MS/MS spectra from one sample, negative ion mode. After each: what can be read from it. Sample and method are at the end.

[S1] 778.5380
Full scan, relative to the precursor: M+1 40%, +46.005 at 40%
90.0742|100,
114.9474|87,
155.8479|111,
179.1031|95,
224.1107|99,
257.2264|199,
269.2494|429 C17H33O2-,
281.2504|204,
301.2171|1000 C20H29O2-,
303.2332|454 C20H31O2-,
778.5447|185 C44H77NO8P- precursor
Result: Likely formula C44H78NO8P ([M-H]-, ion C44H77NO8P-). (p = 0.98). Eluted at 11.0 min. Energy setting: 30.

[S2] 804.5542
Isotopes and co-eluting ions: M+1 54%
168.0433|80 C4H11NO4P-,
203.1807|37,
224.0692|56 C7H15NO5P-,
257.2274|202 C19H29-,
295.2643|744 C19H35O2-,
296.2669|53,
301.2173|1000 C20H29O2-,
302.2213|80,
520.3414|90 C26H51NO7P-,
804.5568|102 C46H79NO8P- precursor
Result: Tentative composition C46H79NO8P-. Eluted at 11.1 min. Energy setting: 30.

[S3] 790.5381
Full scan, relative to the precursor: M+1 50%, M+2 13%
140.0125|83 C2H7NO4P-,
207.1301|71,
281.2497|148,
303.2332|780 C20H31O2-,
305.2492|1000 C20H33O2-,
306.2542|108,
307.2655|405,
790.5457|154 C45H77NO8P- precursor
Result: phosphatidylethanolamine; PE 40:6; C45H78NO8P; [M-H]-. Sum composition; the individual chains are not resolved. Eluted at 11.6 min. Energy setting: 30.

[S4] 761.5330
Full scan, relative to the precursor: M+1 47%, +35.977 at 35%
152.1542|86,
269.2484|1000 C17H33O2-,
270.2511|99,
281.2488|632 C18H33O2-,
761.5347|577 C41H78O10P- precursor
Result: Likely formula C41H79O10P ([M-H]-, ion C41H78O10P-). (p = 0.94). Eluted at 11.6 min. Energy setting: 30.

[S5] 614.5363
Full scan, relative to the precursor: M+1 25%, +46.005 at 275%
73.1018|181 C5H13-,
169.1716|141,
253.2173|198 C16H29O2-,
312.2925|252,
324.2897|258,
554.5152|1000 C34H68NO4- loss of C2H4O2
Result: [M+CH3COO]- of Cer 34:0;O3, C34H69NO4. (p = 0.97). Eluted at 11.8 min. Energy setting: 30.

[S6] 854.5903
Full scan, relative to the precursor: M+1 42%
168.0437|48 C4H11NO4P-,
216.9184|40,
259.2432|63 C19H31-,
269.2492|478 C17H33O2-,
275.2028|64,
277.2173|60 C18H29O2-,
291.2325|37,
295.2615|42,
297.2781|48,
303.2329|1000 C20H31O2-,
303.2749|60,
304.2353|70,
365.2951|44,
494.3266|75 C24H49NO7P-,
780.5493|223,
794.2640|43
Result: Likely formula C45H82NO8P ([M+CH3COO]-, ion C47H85NO10P-). (p = 0.94). Eluted at 12.2 min. Energy setting: 30.

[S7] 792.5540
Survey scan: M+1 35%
146.9906|68,
198.0231|70,
203.1810|90 C15H23-,
241.2188|164,
257.2279|147 C19H29-,
269.2495|269 C17H33O2-,
283.2639|787 C18H35O2-,
301.2173|1000 C20H29O2-,
578.8362|69,
718.5346|81,
792.5524|119 C45H79NO8P- precursor
Result: Likely formula C45H80NO8P ([M-H]-, ion C45H79NO8P-). (p = 0.98). Eluted at 12.3 min. Energy setting: 30.

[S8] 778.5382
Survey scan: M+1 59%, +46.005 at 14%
295.2640|570 C19H35O2-,
303.2329|1000 C20H31O2-,
304.2376|73,
492.3087|70 C24H47NO7P-,
778.5393|80 C44H77NO8P- precursor
Result: Likely formula C44H78NO8P ([M-H]-, ion C44H77NO8P-). (p = 1.00). Eluted at 12.3 min. Energy setting: 30.

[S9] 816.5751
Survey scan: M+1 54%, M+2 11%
94.0359|49,
111.1191|49,
231.1440|48,
267.2327|674 C17H31O2-,
281.2483|1000 C18H33O2-,
397.2882|50 C23H42O3P-,
492.3083|62 C24H47NO7P-,
515.8912|51,
756.5619|265
Result: Likely formula C43H82NO8P ([M+HCOO]-, ion C44H83NO10P-). Likely class: Glycerophospholipids. (p = 0.96). Eluted at 12.3 min. Energy setting: 30.

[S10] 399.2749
52.9643|257,
59.0138|1000 C2H3O2-,
87.0085|392 C3H3O3-,
238.2129|254,
321.3137|288
Result: The ion is C22H39O6-. (p = 0.94). Eluted at 12.4 min. Energy setting: 30.

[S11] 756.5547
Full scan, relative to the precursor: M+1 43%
168.0432|38,
267.2328|506 C17H31O2-,
281.2485|1000 C18H33O2-,
282.2516|56,
492.3109|38,
756.5551|83 C42H79NO8P- precursor
Result: The ion is C42H79NO8P-. (p = 1.00) Co-elutes with S9, which gives this ion as a fragment: possibly formed in the source. Eluted at 12.4 min. Energy setting: 30.

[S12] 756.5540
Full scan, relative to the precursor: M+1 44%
267.2327|522 C17H31O2-,
279.2328|431 C18H31O2-,
281.2486|1000 C18H33O2-,
282.2530|54,
756.5563|192 C42H79NO8P- precursor
Result: The ion is C42H79NO8P-. (p = 1.00). Eluted at 12.9 min. Energy setting: 30.

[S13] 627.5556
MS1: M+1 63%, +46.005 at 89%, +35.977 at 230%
71.0137|1000 C3H3O2-,
73.0292|219 C3H5O2-,
83.0140|128 C4H3O2-,
85.0294|672 C4H5O2-,
86.0013|59,
89.0250|48 C3H5O3-,
101.0243|497 C4H5O3-,
113.0248|81 C5H5O3-,
131.0351|195 C5H7O4-,
167.1597|34,
233.7772|31,
495.5133|42 C33H67O2- loss of C5H8O4,
627.5552|140 C38H75O6- precursor
Result: The ion is best explained as C38H75O6-. Eluted at 12.9 min. Energy setting: 30.

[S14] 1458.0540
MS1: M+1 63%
198.2241|68,
229.1861|62,
269.2483|352 C17H33O2-,
270.2548|69,
279.2328|1000 C18H31O2-,
280.2379|306,
281.2498|92,
377.9299|66,
535.8903|74,
627.7579|68,
728.5300|208,
729.5284|175,
1085.6169|85
Result: Tentative composition C80H151N2O16P2-. Eluted at 12.9 min. Energy setting: 30.

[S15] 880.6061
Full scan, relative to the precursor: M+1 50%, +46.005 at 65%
131.9888|63,
150.8787|61,
172.0252|58 C6H6NO5-,
257.2279|176 C19H29-,
297.2807|611 C19H37O2-,
301.2170|1000 C20H29O2-,
301.2559|65,
302.2190|59,
311.9728|53,
363.7384|55,
522.3555|151 C26H53NO7P-,
806.5763|273
Result: Likely formula C47H84NO8P ([M+CH3COO]-, ion C49H87NO10P-). (p = 0.97). Eluted at 13.1 min. Energy setting: 30.

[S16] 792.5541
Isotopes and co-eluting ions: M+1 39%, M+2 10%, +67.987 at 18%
140.0116|43 C2H7NO4P-,
196.0400|38,
303.2331|1000 C20H31O2-,
303.2751|59,
304.2382|60,
309.2804|455 C20H37O2-,
506.3290|48,
792.5463|76 C45H79NO8P- precursor
Result: Lipid: PE 20:1_20:4 (C45H80NO8P, [M-H]-). Eluted at 13.6 min. Energy setting: 30.

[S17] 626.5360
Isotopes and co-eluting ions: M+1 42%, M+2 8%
110.0347|53,
120.0371|67,
324.2919|97,
333.4005|56,
518.4937|86 C34H64NO2- loss of C3H8O4,
566.5145|1000 C35H68NO4- loss of C2H4O2,
567.5165|70,
590.4627|59
Result: Likely formula C35H69NO4 ([M+CH3COO]-, ion C37H72NO6-). (p = 0.97). Eluted at 13.7 min. Energy setting: 30.

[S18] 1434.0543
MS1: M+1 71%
255.2326|160 C16H31O2-,
267.2332|1000 C17H31O2-,
269.2498|371,
281.2492|374 C18H33O2-,
318.0974|89 C16H16NO6-,
494.4704|84,
659.6034|89,
716.5229|476
Result: The ion is C78H151N2O16P2-. Another ion of the same compound would help confirm this. (p = 0.93). Eluted at 14.0 min. Energy setting: 30.

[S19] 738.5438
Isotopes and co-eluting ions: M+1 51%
176.1671|115,
277.2184|391,
303.2334|1000 C20H31O2-,
304.2348|156,
329.2221|115,
369.6717|104,
591.1653|103,
738.5502|117 C42H77NO7P- precursor
Result: Likely formula C42H78NO7P ([M-H]-, ion C42H77NO7P-). (p = 0.96). Eluted at 14.1 min. Energy setting: 30.

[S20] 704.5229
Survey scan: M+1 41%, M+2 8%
192.7671|46,
241.2168|115 C15H29O2-,
255.2326|1000 C16H31O2-,
269.2481|621 C17H33O2-,
283.2686|57,
293.0244|51,
704.5272|130 C38H75NO8P- precursor
Result: The ion is C38H75NO8P-. (p = 1.00). Eluted at 14.2 min. Energy setting: 30.

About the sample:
Organism or sample type: Caenorhabditis elegans
Mass spectrometer: Thermo Orbitrap ID-X Tribrid
Sample metadata: material: whole worms (day 1 adults); method: negative mode lipidomics, C18; time: day 1 adult; medium: NGM plates with OP50, 51 mM NaCl; genotype: wild type; chromatography: Reversed phase; Thermo Accucore Vanquish C18+ UHPLC (100 x 2.1mm, 1.5um)
Study: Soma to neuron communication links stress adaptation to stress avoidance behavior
